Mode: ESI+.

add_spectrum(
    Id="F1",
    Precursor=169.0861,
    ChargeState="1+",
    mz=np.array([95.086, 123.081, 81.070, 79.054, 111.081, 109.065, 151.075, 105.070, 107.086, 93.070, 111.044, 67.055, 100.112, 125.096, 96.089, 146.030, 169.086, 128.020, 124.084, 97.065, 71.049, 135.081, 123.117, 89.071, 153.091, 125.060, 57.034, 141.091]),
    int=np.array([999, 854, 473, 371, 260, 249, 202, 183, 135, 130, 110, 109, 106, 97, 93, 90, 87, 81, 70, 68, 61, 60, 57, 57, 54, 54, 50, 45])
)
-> Composition C9H13O3+; not identified further. Estimated probability 1.00. Observed at 2.4 min.
Peak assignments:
  57.034 = C3H5O+
  67.055 = C5H7+
  71.049 = C4H7O+ loss of C5H6O2
  79.054 = C6H7+ loss of C3H6O3
  81.070 = C6H9+ loss of C3H4O3
  93.070 = C7H9+ loss of C2H4O3
  95.086 = C7H11+ loss of C2H2O3
  97.065 = C6H9O+ loss of C3H4O2
  105.070 = C8H9+ loss of CH2O2 + H2O
  107.086 = C8H11+ loss of CH2O3
  109.065 = C7H9O+ loss of C2H4O2
  111.044 = C6H7O2+ loss of C3H6O
  111.081 = C7H11O+ loss of C2H2O2
  123.081 = C8H11O+ loss of CH2O2
  125.060 = C7H9O2+ loss of C2H4O
  125.096 = C8H13O+ loss of CO2
  141.091 = C8H13O2+ loss of CO
  151.075 = C9H11O2+ loss of H2O
  169.086 = C9H13O3+ (precursor)

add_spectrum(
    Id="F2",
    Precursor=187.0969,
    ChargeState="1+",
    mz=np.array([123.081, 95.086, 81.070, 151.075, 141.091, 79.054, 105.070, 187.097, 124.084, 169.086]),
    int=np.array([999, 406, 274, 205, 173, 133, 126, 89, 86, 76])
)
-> Composition C9H15O4+; not identified further. Estimated probability 1.00. Observed at 2.4 min.
Peak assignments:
  79.054 = C6H7+
  81.070 = C6H9+
  95.086 = C7H11+ loss of C2H4O4
  105.070 = C8H9+ loss of CH6O4
  123.081 = C8H11O+ loss of CH2O2 + H2O
  141.091 = C8H13O2+ loss of CH2O2
  151.075 = C9H11O2+ loss of 2 H2O
  169.086 = C9H13O3+ loss of H2O
  187.097 = C9H15O4+ (precursor)

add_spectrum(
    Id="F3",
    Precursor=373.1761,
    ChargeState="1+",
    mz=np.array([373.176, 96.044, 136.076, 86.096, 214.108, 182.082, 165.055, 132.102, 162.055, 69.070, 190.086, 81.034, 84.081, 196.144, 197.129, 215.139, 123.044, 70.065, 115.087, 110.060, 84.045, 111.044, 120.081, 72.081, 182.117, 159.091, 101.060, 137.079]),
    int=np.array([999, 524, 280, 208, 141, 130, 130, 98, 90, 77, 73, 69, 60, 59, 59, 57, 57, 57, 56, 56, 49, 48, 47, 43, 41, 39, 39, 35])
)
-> Ion formula probably C20H25N2O5+. Estimated probability 0.63. Observed at 2.5 min.
Peak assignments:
  69.070 = C5H9+
  70.065 = C4H8N+
  72.081 = C4H10N+
  81.034 = C5H5O+
  84.045 = C4H6NO+
  84.081 = C5H10N+
  86.096 = C5H12N+
  96.044 = C5H6NO+
  101.060 = C5H9O2+
  110.060 = C6H8NO+
  111.044 = C6H7O2+
  115.087 = C5H11N2O+
  120.081 = C8H10N+
  123.044 = C7H7O2+
  132.102 = C6H14NO2+
  136.076 = C8H10NO+
  159.091 = C10H11N2+
  162.055 = C9H8NO2+
  165.055 = C9H9O3+
  182.082 = C9H12NO3+
  182.117 = C10H16NO2+
  190.086 = C11H12NO2+
  197.129 = C10H17N2O2+
  214.108 = C10H16NO4+
  215.139 = C10H19N2O3+
  373.176 = C20H25N2O5+ (precursor)

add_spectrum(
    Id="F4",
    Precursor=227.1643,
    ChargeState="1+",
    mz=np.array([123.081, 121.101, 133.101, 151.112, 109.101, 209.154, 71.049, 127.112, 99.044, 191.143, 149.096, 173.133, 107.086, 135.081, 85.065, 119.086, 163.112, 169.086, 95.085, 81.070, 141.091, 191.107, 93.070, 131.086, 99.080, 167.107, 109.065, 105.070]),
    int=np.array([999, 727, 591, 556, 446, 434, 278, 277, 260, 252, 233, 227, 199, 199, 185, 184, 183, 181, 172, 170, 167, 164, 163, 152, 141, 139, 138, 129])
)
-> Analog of 7-methylidene-10-oxo-4-propan-2-ylundec-5-enoic acid (C=C(C=CC(CCC(=O)O)C(C)C)CCC(C)=O); mass difference -26.0157, -C2H2. Ion C13H23O3+, neutral C13H22O3. Treat the relationship as a lead only. Observed at 2.6 min.
Peak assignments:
  71.049 = C4H7O+
  81.070 = C6H9+
  85.065 = C5H9O+
  93.070 = C7H9+
  95.085 = C7H11+
  99.044 = C5H7O2+
  105.070 = C8H9+
  107.086 = C8H11+
  109.065 = C7H9O+
  109.101 = C8H13+
  119.086 = C9H11+
  121.101 = C9H13+
  123.081 = C8H11O+
  127.112 = C8H15O+
  131.086 = C10H11+ loss of C3H12O3
  133.101 = C10H13+ loss of C3H10O3
  141.091 = C8H13O2+ loss of C5H10O
  149.096 = C10H13O+ loss of C3H10O2
  151.112 = C10H15O+ loss of C3H8O2
  163.112 = C11H15O+ loss of C2H8O2
  173.133 = C13H17+ loss of 3 H2O
  191.143 = C13H19O+ loss of 2 H2O
  209.154 = C13H21O2+ loss of H2O

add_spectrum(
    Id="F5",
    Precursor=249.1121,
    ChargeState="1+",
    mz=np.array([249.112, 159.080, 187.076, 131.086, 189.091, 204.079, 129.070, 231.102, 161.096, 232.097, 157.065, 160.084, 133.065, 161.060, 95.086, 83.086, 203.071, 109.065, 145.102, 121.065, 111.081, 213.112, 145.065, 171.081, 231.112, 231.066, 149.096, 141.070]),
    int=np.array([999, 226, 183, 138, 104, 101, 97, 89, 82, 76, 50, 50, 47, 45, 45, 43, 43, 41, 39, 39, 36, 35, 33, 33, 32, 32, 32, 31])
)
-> Composition C14H17O4+; not identified further. Estimated probability 1.00. Observed at 2.7 min.
Peak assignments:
  83.086 = C6H11+
  95.086 = C7H11+
  109.065 = C7H9O+
  111.081 = C7H11O+
  121.065 = C8H9O+
  129.070 = C10H9+
  131.086 = C10H11+
  133.065 = C9H9O+
  141.070 = C11H9+
  145.065 = C10H9O+
  145.102 = C11H13+
  149.096 = C10H13O+
  157.065 = C11H9O+ loss of C3H8O3
  159.080 = C11H11O+ loss of C3H6O3
  161.060 = C10H9O2+ loss of C4H8O2
  161.096 = C11H13O+ loss of C3H4O3
  171.081 = C12H11O+ loss of C2H6O3
  187.076 = C12H11O2+ loss of C2H6O2
  189.091 = C12H13O2+ loss of C2H4O2
  203.071 = C12H11O3+ loss of C2H6O
  204.079 = C12H12O3+•
  231.102 = C14H15O3+ loss of H2O
  249.112 = C14H17O4+ (precursor)

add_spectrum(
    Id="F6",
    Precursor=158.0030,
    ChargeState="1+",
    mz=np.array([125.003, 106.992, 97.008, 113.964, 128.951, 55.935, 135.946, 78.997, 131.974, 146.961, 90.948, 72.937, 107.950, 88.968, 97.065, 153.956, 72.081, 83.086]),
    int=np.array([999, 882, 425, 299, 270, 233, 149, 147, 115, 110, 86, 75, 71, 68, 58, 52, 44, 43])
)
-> Unassigned. Observed at 2.7 min.

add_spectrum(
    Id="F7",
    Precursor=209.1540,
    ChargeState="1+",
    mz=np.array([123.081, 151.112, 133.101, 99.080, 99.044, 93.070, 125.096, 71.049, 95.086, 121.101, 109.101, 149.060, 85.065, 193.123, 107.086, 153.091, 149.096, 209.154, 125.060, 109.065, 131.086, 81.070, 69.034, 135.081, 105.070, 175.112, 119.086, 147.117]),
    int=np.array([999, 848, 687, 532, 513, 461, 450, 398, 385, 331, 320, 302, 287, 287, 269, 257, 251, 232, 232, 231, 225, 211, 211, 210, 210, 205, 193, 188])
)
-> Composition C13H21O2+; not identified further. Estimated probability 1.00. Observed at 2.7 min.
Peak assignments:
  69.034 = C4H5O+
  71.049 = C4H7O+
  81.070 = C6H9+
  85.065 = C5H9O+
  93.070 = C7H9+
  95.086 = C7H11+
  99.044 = C5H7O2+
  99.080 = C6H11O+
  105.070 = C8H9+
  107.086 = C8H11+
  109.065 = C7H9O+
  109.101 = C8H13+
  119.086 = C9H11+ loss of C4H10O2
  121.101 = C9H13+ loss of C4H8O2
  123.081 = C8H11O+ loss of C5H10O
  125.060 = C7H9O2+ loss of C6H12
  125.096 = C8H13O+ loss of C5H8O
  131.086 = C10H11+ loss of C3H10O2
  133.101 = C10H13+ loss of C3H8O2
  135.081 = C9H11O+ loss of C4H10O
  147.117 = C11H15+ loss of C2H6O2
  149.096 = C10H13O+ loss of C3H8O
  151.112 = C10H15O+ loss of C3H6O
  153.091 = C9H13O2+ loss of C4H8
  175.112 = C12H15O+ loss of CH6O
  193.123 = C12H17O2+ loss of CH4
  209.154 = C13H21O2+ (precursor)

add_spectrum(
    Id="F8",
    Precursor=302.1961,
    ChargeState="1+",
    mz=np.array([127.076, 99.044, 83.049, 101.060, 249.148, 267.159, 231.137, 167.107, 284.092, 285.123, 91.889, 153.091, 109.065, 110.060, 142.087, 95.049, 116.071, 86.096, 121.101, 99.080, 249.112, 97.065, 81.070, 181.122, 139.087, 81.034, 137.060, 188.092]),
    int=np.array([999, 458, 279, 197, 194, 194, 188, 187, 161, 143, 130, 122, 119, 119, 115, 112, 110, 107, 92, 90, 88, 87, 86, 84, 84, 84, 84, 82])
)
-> Likely formula C15H24O5 ([M+NH4]+, ion C15H28NO5+). Estimated probability 0.93. Observed at 2.8 min.
Peak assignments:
  81.034 = C5H5O+
  81.070 = C6H9+
  83.049 = C5H7O+
  95.049 = C6H7O+
  97.065 = C6H9O+
  99.044 = C5H7O2+
  99.080 = C6H11O+
  101.060 = C5H9O2+
  109.065 = C7H9O+
  121.101 = C9H13+
  127.076 = C7H11O2+
  137.060 = C8H9O2+
  153.091 = C9H13O2+
  167.107 = C10H15O2+
  181.122 = C11H17O2+
  188.092 = C8H14NO4+
  231.137 = C15H19O2+ loss of H9NO3
  249.148 = C15H21O3+ loss of 2 H2O + NH3
  267.159 = C15H23O4+ loss of H2O + NH3

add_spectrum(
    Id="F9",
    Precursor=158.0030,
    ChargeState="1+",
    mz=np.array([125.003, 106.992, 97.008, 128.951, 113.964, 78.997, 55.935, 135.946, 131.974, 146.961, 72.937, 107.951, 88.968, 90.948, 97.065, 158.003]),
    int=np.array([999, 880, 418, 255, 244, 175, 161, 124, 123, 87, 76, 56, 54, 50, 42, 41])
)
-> Unassigned. Observed at 2.9 min.

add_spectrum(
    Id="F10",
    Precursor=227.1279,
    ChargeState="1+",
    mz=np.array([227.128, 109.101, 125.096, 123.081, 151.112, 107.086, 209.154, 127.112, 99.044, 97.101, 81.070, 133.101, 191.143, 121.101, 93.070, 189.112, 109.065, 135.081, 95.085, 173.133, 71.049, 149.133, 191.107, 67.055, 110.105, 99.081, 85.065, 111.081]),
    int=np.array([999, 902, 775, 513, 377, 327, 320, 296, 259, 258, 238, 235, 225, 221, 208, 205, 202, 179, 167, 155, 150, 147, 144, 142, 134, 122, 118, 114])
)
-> Composition C12H19O4+; not identified further. Possibly formed in the source. Estimated probability 1.00. Observed at 3.0 min.
Peak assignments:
  67.055 = C5H7+
  71.049 = C4H7O+
  81.070 = C6H9+
  85.065 = C5H9O+
  93.070 = C7H9+
  95.085 = C7H11+
  97.101 = C7H13+
  99.044 = C5H7O2+
  99.081 = C6H11O+
  107.086 = C8H11+
  109.065 = C7H9O+
  109.101 = C8H13+
  111.081 = C7H11O+
  121.101 = C9H13+
  123.081 = C8H11O+
  125.096 = C8H13O+
  127.112 = C8H15O+
  133.101 = C10H13+ loss of C2H6O4
  135.081 = C9H11O+ loss of C3H8O3
  149.133 = C11H17+ loss of CH2O4
  151.112 = C10H15O+ loss of C2H4O3
  189.112 = C9H17O4+ loss of C3H2
  191.107 = C12H15O2+ loss of 2 H2O
  227.128 = C12H19O4+ (precursor)

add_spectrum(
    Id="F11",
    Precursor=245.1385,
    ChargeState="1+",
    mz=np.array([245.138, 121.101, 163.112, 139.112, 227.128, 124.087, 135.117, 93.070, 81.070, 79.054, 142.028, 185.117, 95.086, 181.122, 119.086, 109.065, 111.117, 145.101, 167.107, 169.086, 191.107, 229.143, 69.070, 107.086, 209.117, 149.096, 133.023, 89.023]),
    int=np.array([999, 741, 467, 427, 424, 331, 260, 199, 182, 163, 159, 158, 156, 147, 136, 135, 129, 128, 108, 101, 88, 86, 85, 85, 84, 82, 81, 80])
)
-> Likely formula C12H20O5 ([M+H]+, ion C12H21O5+). Estimated probability 0.92. Observed at 3.1 min.
Possible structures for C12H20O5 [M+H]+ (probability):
  Pandangolide 1a, CC1CCCCCC(O)C(=O)C(O)CC(=O)O1: 0.09
  6-[5-(carboxymethyl)oxolan-2-yl]hexanoic acid, O=C(O)CCCCCC1CCC(CC(=O)O)O1: 0.05
  O=C(O)CCCCCCCC1OC(=O)CC1O: 0.03
  something else: 0.83
Peak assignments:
  69.070 = C5H9+
  79.054 = C6H7+
  81.070 = C6H9+
  89.023 = C3H5O3+
  93.070 = C7H9+
  95.086 = C7H11+
  107.086 = C8H11+
  109.065 = C7H9O+
  111.117 = C8H15+
  119.086 = C9H11+
  121.101 = C9H13+
  135.117 = C10H15+
  139.112 = C9H15O+
  145.101 = C11H13+
  149.096 = C10H13O+ loss of C2H8O4
  163.112 = C11H15O+ loss of CH6O4
  167.107 = C10H15O2+ loss of C2H6O3
  169.086 = C9H13O3+ loss of C3H8O2
  181.122 = C11H17O2+ loss of CH2O2 + H2O
  185.117 = C10H17O3+ loss of C2H4O2
  191.107 = C12H15O2+ loss of 3 H2O
  209.117 = C12H17O3+ loss of 2 H2O
  227.128 = C12H19O4+ loss of H2O
  245.138 = C12H21O5+ (precursor)

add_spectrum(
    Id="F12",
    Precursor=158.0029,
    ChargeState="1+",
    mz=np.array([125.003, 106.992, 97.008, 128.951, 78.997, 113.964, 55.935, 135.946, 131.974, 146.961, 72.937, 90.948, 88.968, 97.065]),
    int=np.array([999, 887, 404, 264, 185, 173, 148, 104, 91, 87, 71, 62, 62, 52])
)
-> No annotation. Observed at 3.1 min.

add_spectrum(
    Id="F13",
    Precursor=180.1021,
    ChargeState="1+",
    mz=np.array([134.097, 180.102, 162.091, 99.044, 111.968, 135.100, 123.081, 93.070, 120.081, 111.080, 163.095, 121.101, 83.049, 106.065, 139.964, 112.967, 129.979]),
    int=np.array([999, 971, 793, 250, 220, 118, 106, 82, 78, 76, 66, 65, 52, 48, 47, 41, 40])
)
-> Likely formula C10H13NO2 ([M+H]+, ion C10H14NO2+). Estimated probability 0.95. Observed at 3.3 min.
Peak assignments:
  83.049 = C5H7O+ loss of C5H7NO
  93.070 = C7H9+ loss of C3H5NO2
  99.044 = C5H7O2+ loss of C5H7N
  106.065 = C7H8N+ loss of C3H6O2
  111.080 = C7H11O+ loss of C3H3NO
  120.081 = C8H10N+ loss of C2H4O2
  121.101 = C9H13+ loss of CHNO2
  123.081 = C8H11O+ loss of C2H3NO
  134.097 = C9H12N+ loss of CH2O2
  162.091 = C10H12NO+ loss of H2O
  180.102 = C10H14NO2+ (precursor)

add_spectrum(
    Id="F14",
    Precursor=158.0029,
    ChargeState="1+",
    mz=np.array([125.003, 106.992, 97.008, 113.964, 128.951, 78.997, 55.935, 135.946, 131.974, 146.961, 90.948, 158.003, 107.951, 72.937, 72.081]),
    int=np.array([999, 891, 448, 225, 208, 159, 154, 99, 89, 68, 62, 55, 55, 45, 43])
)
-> Unknown. Observed at 3.4 min.

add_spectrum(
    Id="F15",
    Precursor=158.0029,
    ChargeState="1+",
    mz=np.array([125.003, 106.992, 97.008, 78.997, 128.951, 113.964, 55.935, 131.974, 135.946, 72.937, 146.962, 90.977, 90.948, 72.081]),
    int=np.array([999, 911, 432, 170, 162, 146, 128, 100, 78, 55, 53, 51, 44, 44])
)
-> Not annotated. Observed at 3.5 min.

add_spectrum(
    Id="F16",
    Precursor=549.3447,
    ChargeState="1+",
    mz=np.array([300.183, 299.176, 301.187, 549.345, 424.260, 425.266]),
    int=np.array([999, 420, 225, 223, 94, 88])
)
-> No confident match or formula. Observed at 3.7 min.

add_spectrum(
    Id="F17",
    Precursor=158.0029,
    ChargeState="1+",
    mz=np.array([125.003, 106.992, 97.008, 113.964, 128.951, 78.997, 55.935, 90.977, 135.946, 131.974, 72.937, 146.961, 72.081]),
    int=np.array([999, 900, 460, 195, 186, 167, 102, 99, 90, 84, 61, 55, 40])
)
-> Not annotated. Observed at 3.7 min.

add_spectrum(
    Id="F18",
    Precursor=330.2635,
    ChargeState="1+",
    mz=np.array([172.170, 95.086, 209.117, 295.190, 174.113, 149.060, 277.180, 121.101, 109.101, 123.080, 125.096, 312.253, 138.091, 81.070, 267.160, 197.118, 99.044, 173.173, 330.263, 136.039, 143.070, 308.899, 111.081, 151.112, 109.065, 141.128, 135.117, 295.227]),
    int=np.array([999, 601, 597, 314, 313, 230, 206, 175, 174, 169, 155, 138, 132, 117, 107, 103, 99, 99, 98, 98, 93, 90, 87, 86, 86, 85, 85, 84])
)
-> Composition C18H36NO4+; not identified further. Estimated probability 0.97. Observed at 3.8 min.
Peak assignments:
  81.070 = C6H9+
  95.086 = C7H11+
  99.044 = C5H7O2+
  109.065 = C7H9O+
  109.101 = C8H13+
  111.081 = C7H11O+
  121.101 = C9H13+
  123.080 = C8H11O+
  125.096 = C8H13O+
  135.117 = C10H15+
  141.128 = C9H17O+
  143.070 = C7H11O3+
  149.060 = C9H9O2+
  151.112 = C10H15O+
  172.170 = C10H22NO+
  174.113 = C8H16NO3+
  295.227 = C18H31O3+ loss of H2O + NH3
  312.253 = C18H34NO3+ loss of H2O
  330.263 = C18H36NO4+ (precursor)

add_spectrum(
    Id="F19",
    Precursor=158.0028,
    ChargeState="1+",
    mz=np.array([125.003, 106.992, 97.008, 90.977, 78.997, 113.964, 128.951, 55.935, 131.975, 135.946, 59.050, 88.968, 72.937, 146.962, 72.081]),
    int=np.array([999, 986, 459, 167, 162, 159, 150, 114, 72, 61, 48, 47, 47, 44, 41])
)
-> No confident match or formula. Observed at 3.9 min.

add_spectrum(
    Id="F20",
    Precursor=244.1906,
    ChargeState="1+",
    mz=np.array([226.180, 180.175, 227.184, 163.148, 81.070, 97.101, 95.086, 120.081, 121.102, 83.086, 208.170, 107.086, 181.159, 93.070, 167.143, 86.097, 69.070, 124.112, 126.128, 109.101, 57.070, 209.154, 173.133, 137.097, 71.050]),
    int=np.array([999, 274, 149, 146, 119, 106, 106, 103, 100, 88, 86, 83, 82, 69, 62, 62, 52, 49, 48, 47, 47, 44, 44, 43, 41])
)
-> Likely formula C13H25NO3 ([M+H]+, ion C13H26NO3+). Class: Fatty Acyls. Estimated probability 0.95. Observed at 4.0 min.
Possible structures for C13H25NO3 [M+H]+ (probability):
  13-amino-13-oxotridecanoic acid, NC(=O)CCCCCCCCCCCC(=O)O (in silico): 0.21
  something else: 0.79
Peak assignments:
  57.070 = C4H9+
  69.070 = C5H9+
  71.050 = C4H7O+
  81.070 = C6H9+
  83.086 = C6H11+
  86.097 = C5H12N+
  93.070 = C7H9+
  95.086 = C7H11+
  97.101 = C7H13+
  107.086 = C8H11+
  109.101 = C8H13+
  120.081 = C8H10N+
  121.102 = C9H13+
  124.112 = C8H14N+
  126.128 = C8H16N+
  163.148 = C12H19+ loss of CH7NO3
  167.143 = C11H19O+ loss of C2H7NO2
  173.133 = C13H17+ loss of H9NO3
  180.175 = C12H22N+ loss of CH2O2 + H2O
  181.159 = C12H21O+ loss of CH5NO2
  208.170 = C13H22NO+ loss of 2 H2O
  209.154 = C13H21O2+ loss of H2O + NH3
  226.180 = C13H24NO2+ loss of H2O

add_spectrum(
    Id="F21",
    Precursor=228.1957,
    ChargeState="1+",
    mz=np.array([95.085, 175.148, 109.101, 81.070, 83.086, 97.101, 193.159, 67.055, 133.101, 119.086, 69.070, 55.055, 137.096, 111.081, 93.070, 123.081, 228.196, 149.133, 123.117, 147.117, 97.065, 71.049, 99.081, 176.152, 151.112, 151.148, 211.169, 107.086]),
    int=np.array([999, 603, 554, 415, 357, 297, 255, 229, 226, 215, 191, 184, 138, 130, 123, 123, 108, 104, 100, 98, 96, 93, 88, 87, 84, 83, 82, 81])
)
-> Composition C13H26NO2+; not identified further. Estimated probability 1.00. Observed at 4.0 min.
Peak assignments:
  55.055 = C4H7+
  67.055 = C5H7+
  69.070 = C5H9+
  71.049 = C4H7O+
  81.070 = C6H9+
  83.086 = C6H11+
  93.070 = C7H9+
  95.085 = C7H11+
  97.065 = C6H9O+
  97.101 = C7H13+
  99.081 = C6H11O+
  107.086 = C8H11+
  109.101 = C8H13+
  111.081 = C7H11O+
  119.086 = C9H11+
  123.081 = C8H11O+
  123.117 = C9H15+
  133.101 = C10H13+ loss of C3H13NO2
  147.117 = C11H15+ loss of C2H11NO2
  149.133 = C11H17+ loss of C2H9NO2
  151.112 = C10H15O+ loss of C3H11NO
  151.148 = C11H19+ loss of C2H7NO2
  175.148 = C13H19+ loss of 2 H2O + NH3
  193.159 = C13H21O+ loss of H2O + NH3
  211.169 = C13H23O2+ loss of NH3
  228.196 = C13H26NO2+ (precursor)

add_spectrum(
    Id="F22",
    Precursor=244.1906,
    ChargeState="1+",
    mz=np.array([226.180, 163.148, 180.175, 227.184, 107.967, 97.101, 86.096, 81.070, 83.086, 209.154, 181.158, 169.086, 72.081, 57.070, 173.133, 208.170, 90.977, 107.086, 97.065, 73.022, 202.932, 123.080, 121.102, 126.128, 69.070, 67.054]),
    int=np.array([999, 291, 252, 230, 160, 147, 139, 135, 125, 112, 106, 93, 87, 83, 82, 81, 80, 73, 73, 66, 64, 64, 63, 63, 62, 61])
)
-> Composition C13H26NO3+; not identified further. Estimated probability 1.00. Observed at 4.3 min.
Peak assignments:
  57.070 = C4H9+
  67.054 = C5H7+
  69.070 = C5H9+
  72.081 = C4H10N+
  81.070 = C6H9+
  83.086 = C6H11+
  86.096 = C5H12N+
  97.065 = C6H9O+
  97.101 = C7H13+
  107.086 = C8H11+
  121.102 = C9H13+
  123.080 = C8H11O+
  126.128 = C8H16N+
  163.148 = C12H19+ loss of CH7NO3
  173.133 = C13H17+ loss of H9NO3
  180.175 = C12H22N+ loss of CH2O2 + H2O
  181.158 = C12H21O+ loss of CH5NO2
  208.170 = C13H22NO+ loss of 2 H2O
  209.154 = C13H21O2+ loss of H2O + NH3
  226.180 = C13H24NO2+ loss of H2O

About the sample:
Sample origin: Homo sapiens
Acquired on: Q Exactive
Study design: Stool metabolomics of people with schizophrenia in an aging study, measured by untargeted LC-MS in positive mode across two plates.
Clinical group: schizophrenia
Method: positive mode, Q Exactive
Material: stool
Dataset: Schizophrenia and aging study
